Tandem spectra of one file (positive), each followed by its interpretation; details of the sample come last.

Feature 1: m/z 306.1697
[93.0699,26] C7H9+
[105.0699,11] C8H9+
[107.0856,10] C8H11+ loss of C9H13NO4
[151.0755,48] C9H11O2+ loss of C8H13NO2
[197.1325,12] C15H17+ loss of C2H7NO4
[207.1170,15] C16H15+ loss of CH9NO4
[225.1276,45] C16H17O+ loss of CH7NO3
[243.1380,71] C16H19O2+ loss of CH5NO2
[271.1328,45] C17H19O3+ loss of H2O + NH3
[289.1433,100] C17H21O4+ loss of NH3
-> C17H24NO4+; most likely C17H20O4 as [M+NH4]+. No structure assigned. Confidence 0.99. Elutes at 7.8 min.

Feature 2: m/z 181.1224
[81.0701,2] C6H9+ loss of C5H8O2
[93.0700,4] C7H9+ loss of C4H8O2
[95.0856,5] C7H11+ loss of C4H6O2
[107.0856,11] C8H11+ loss of C3H6O2
[121.1013,7] C9H13+ loss of C2H4O2
[135.1169,23] C10H15+ loss of CH2O2
[139.0755,4] C8H11O2+ loss of C3H6
[145.1013,5] C11H13+ loss of 2 H2O
[163.1119,18] C11H15O+ loss of H2O
[181.1224,100] precursor
-> [M+H]+, C11H16O2, CC1(C)CCCC2(C)OC(=O)C=C12, Dihydroactinidiolide [level 2] Isomers are not excluded. Elutes at 7.8 min.

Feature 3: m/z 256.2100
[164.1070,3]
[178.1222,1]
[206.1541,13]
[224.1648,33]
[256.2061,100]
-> Unassigned. Elutes at 8.0 min.

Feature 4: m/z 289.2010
[81.0701,13] C6H9+
[85.1014,20] C6H13+
[95.0857,14] C7H11+ loss of C8H18O5
[113.0963,28] C7H13O+ loss of C8H16O4
[129.0548,20] C6H9O3+ loss of C9H20O2
[137.0599,12] C8H9O2+ loss of C7H20O3
[151.0757,11] C9H11O2+ loss of C6H18O3
[193.1590,31] C13H21O+ loss of C2H8O4
[221.1541,100] C14H21O2+ loss of CH8O3
[253.1801,16] C15H25O3+ loss of 2 H2O
-> C15H29O5+; most likely C15H28O5 as [M+H]+. No structure assigned. Confidence 0.97. Elutes at 8.0 min.

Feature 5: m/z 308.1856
[93.0700,5] C7H9+
[107.0856,4] C8H11+
[123.0806,4] C8H11O+ loss of C9H15NO3
[151.0756,22] C9H11O2+ loss of C8H15NO2
[153.0912,32] C9H13O2+ loss of C8H13NO2
[177.0913,3]
[227.1434,11] C16H19O+ loss of CH7NO3
[245.1539,29] C16H21O2+ loss of CH5NO2
[273.1487,14] C17H21O3+ loss of H2O + NH3
[291.1592,100] C17H23O4+ loss of NH3
-> C17H26NO4+; most likely C17H22O4 as [M+NH4]+. No structure assigned. Confidence 0.98. Elutes at 8.0 min.

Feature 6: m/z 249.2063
[97.1012,13] C7H13+ loss of C6H16O4
[101.0963,6] C6H13O+ loss of C7H16O3
[115.1118,100] C7H15O+ loss of C6H14O3
[117.0911,67] C6H13O2+ loss of C7H16O2
[119.0857,6] C9H11+ loss of C4H18O4
[171.0804,7]
[173.1538,56] C10H21O2+ loss of C3H8O2
[189.0912,7]
[189.1276,9]
[231.1378,7]
-> C13H29O4+; most likely C13H28O4 as [M+H]+. No structure assigned. Confidence 0.99. Elutes at 8.1 min.

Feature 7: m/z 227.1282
[83.0494,53] C5H7O+ loss of C7H12O3
[111.0442,33] C6H7O2+ loss of C6H12O2
[121.1013,70] C9H13+ loss of C3H6O4
[131.0857,20] C10H11+ loss of C2H8O4
[149.0964,79] C10H13O+ loss of C2H6O3
[151.1120,56] C10H15O+ loss of C2H4O3
[167.1069,100] C10H15O2+ loss of C2H4O2
[177.0913,36] C11H13O2+ loss of CH6O2
[195.1019,84] C11H15O3+ loss of CH4O
[213.1124,32] C11H17O4+ loss of CH2
-> C12H19O4+; most likely C12H18O4 as [M+H]+. No structure assigned. Confidence 0.99. Elutes at 8.1 min.

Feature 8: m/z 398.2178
[271.1330,48] C17H19O3+ loss of C3H13NO4
[285.1486,61] C18H21O3+ loss of C2H11NO4
[289.1437,48] C17H21O4+ loss of C3H11NO3
[303.1589,76] C18H23O4+ loss of C2H9NO3
[321.1700,69] C18H25O5+ loss of C2H7NO2
[331.1540,78] C19H23O5+ loss of CH9NO2
[335.1851,60] C19H27O5+ loss of CH5NO2
[349.1647,100] C19H25O6+ loss of CH7NO
[363.1808,95] C20H27O6+ loss of H2O + NH3
[381.1929,78]
-> C20H32NO7+; most likely C20H28O7 as [M+NH4]+. No structure assigned. Confidence 0.95. Elutes at 8.1 min.

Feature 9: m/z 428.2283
[273.1485,56]
[283.1333,50] C18H19O3+ loss of C3H15NO5
[287.1641,51] C18H23O3+ loss of C3H11NO5
[301.1432,73] C18H21O4+ loss of C3H13NO4
[315.1585,71] C19H23O4+ loss of C2H11NO4
[319.1540,55] C18H23O5+ loss of C3H11NO3
[333.1702,79] C19H25O5+ loss of C2H9NO3
[361.1651,100] C20H25O6+ loss of CH9NO2
[379.1751,100] C20H27O7+ loss of CH7NO
[393.1908,87] C21H29O7+ loss of H2O + NH3
-> C21H34NO8+; most likely C21H30O8 as [M+NH4]+. No structure assigned. Confidence 0.93. Elutes at 8.2 min.

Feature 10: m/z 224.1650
[136.0759,2]
[138.0913,4] C8H12NO+ loss of C5H10O
[141.9592,2]
[150.0910,3] C9H12NO+ loss of C4H10O
[152.1070,4] C9H14NO+ loss of C4H8O
[163.0993,4]
[164.1070,23] C10H14NO+ loss of C3H8O
[178.1224,4] C11H16NO+ loss of C2H6O
[206.1542,73] C13H20NO+ loss of H2O
[224.1648,100] precursor
-> C13H22NO2+; most likely C13H21NO2 as [M+H]+. No structure assigned. Confidence 0.86. Elutes at 8.2 min.

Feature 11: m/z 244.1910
[81.0700,7] C6H9+ loss of C7H17NO3
[83.0856,9] C6H11+ loss of C7H15NO3
[93.0699,7] C7H9+ loss of C6H17NO3
[107.0855,6] C8H11+ loss of C5H15NO3
[149.1326,32] C11H17+ loss of C2H9NO3
[159.1169,6] C12H15+ loss of CH11NO3
[166.1591,23] C11H20N+ loss of C2H6O3
[167.1431,15] C11H19O+ loss of C2H7NO2
[194.1539,6] C12H20NO+ loss of CH6O2
[212.1645,100] C12H22NO2+ loss of CH4O
-> C13H26NO3+; most likely C13H25NO3 as [M+H]+. No structure assigned. Confidence 1.00. Elutes at 8.3 min.

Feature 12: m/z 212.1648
[81.0701,23] C6H9+ loss of C6H13NO2
[83.0857,29] C6H11+ loss of C6H11NO2
[93.0700,25] C7H9+ loss of C5H13NO2
[97.0649,13] C6H9O+ loss of C6H13NO
[107.0857,21] C8H11+ loss of C4H11NO2
[149.1327,63] C11H17+ loss of CH5NO2
[166.1593,81] C11H20N+ loss of CH2O2
[167.1432,20] C11H19O+ loss of CH3NO
[184.1698,13] C11H22NO+ loss of CO
[212.1647,100] precursor
-> Ion formula C12H22NO2+; adduct and structure open. Confidence 1.00. Elutes at 8.3 min.

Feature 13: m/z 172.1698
[89.0709,1]
[109.1011,2] C8H13+ loss of C2H9NO
[116.1071,18] C6H14NO+ loss of C4H8
[130.0498,1]
[130.1592,17] C8H20N+ loss of C2H2O
[148.9770,1]
[172.1698,100] precursor
-> C10H22NO+; most likely C10H21NO as [M+H]+. No structure assigned. Confidence 0.98. Elutes at 8.4 min.
Chance of each structure for C10H21NO [M+H]+: N,N-Dibutylacetamide, CCCCN(CCCC)C(C)=O 17%; other 83%

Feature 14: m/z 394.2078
[115.0755,100] C6H11O2+
[129.0184,16] C5H5O4+
[139.0027,8]
[143.0341,25] C6H7O4+
[153.0184,4]
[157.0134,6] C6H5O5+
[171.0291,20] C7H7O5+
[185.0811,16] C9H13O4+
[217.1071,4] C10H17O5+ loss of C7H15NO4
[231.0503,6]
-> C17H32NO9+; most likely C17H28O9 as [M+NH4]+. No structure assigned. Confidence 0.96. Elutes at 8.4 min.

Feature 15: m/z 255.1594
[95.0856,5] C7H11+ loss of C7H12O4
[109.1013,16] C8H13+ loss of C6H10O4
[137.0962,6] C9H13O+ loss of C5H10O3
[139.0755,12] C8H11O2+ loss of C6H12O2
[149.1327,12] C11H17+ loss of C3H6O4
[151.1484,11] C11H19+ loss of C3H4O4
[167.1433,8] C11H19O+ loss of C3H4O3
[191.1432,4] C13H19O+ loss of CH2O2 + H2O
[195.1382,100] C12H19O2+ loss of C2H4O2
[255.1598,9] precursor
-> Ion formula C14H23O4+; adduct and structure open. Confidence 0.99. Elutes at 8.4 min.

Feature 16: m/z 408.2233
[83.0493,4]
[111.0442,22] C6H7O2+
[115.0755,12] C6H11O2+
[129.0548,7] C6H9O3+
[143.0705,12] C7H11O3+
[155.0705,24] C8H11O3+
[161.0811,13] C7H13O4+
[187.0967,100] C9H15O4+
[217.1074,5] C10H17O5+ loss of C8H17NO4
[249.1334,5] C11H21O6+ loss of C7H13NO3
-> C18H34NO9+; most likely C18H30O9 as [M+NH4]+. No structure assigned. Confidence 0.99. Elutes at 8.5 min.
Chance of each structure for C18H30O9 [M+NH4]+: COC(=O)CCCCC(=O)OCCOCCOC(=O)CCCCC(=O)OC (in silico) 16%; CCCC(C(=O)OC)C(=O)OCCOCCOC(=O)C(CCC)C(=O)OC 5%; COC(=O)C(C(=O)OCCOCCOC(=O)C(C(=O)OC)C(C)C)C(C)C 5%; other 74%

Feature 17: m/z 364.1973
[111.0442,5] C6H7O2+
[115.0755,3]
[155.0705,19] C8H11O3+
[187.0968,100] C9H15O4+ loss of C7H15NO4
-> C16H30NO8+; most likely C16H26O8 as [M+NH4]+. No structure assigned. Confidence 0.92. Elutes at 8.5 min.
Chance of each structure for C16H26O8 [M+NH4]+: COC(=O)CCCCC(=O)OCCOC(=O)CCCCC(=O)OC (in silico) 13%; COC(=O)CCCCC(=O)COCOC(=O)CCCCC(=O)OC 5%; other 82%

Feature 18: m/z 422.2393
[83.0858,28] C6H11+
[111.0443,47] C6H7O2+
[111.0806,29] C7H11O+
[115.0756,22] C6H11O2+
[157.0863,19] C8H13O3+
[189.1125,31] C9H17O4+
[213.1123,23] C11H17O4+
[217.1075,27] C10H17O5+
[245.1387,61] C12H21O5+ loss of C7H15NO4
[387.2025,100] C19H31O8+ loss of H2O + NH3
-> C19H36NO9+; most likely C19H32O9 as [M+NH4]+. No structure assigned. Confidence 1.00. Elutes at 8.6 min.

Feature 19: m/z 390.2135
[111.0443,20] C6H7O2+
[129.0548,12] C6H9O3+
[155.0707,41] C8H11O3+
[173.0813,100] C8H13O4+
[189.0912,7] C12H13O2+
[217.0865,13]
[227.1270,8]
[249.1123,17]
[281.1383,10] C15H21O5+ loss of C3H11NO3
[373.1868,91] C18H29O8+ loss of NH3
-> C18H32NO8+; most likely C18H28O8 as [M+NH4]+. No structure assigned. Confidence 0.96. Elutes at 8.7 min.
Chance of each structure for C18H28O8 [M+NH4]+: O=C1CCCCC(=O)OCCOC(=O)CCCCC(=O)OCCCCO1 (in silico) 11%; other 89%

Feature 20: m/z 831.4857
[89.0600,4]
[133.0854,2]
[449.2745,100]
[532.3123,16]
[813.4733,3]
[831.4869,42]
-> Unknown. Elutes at 8.8 min.

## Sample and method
Source given for the study: environmental samples
Mass spectrometer: Q Exactive
Preparation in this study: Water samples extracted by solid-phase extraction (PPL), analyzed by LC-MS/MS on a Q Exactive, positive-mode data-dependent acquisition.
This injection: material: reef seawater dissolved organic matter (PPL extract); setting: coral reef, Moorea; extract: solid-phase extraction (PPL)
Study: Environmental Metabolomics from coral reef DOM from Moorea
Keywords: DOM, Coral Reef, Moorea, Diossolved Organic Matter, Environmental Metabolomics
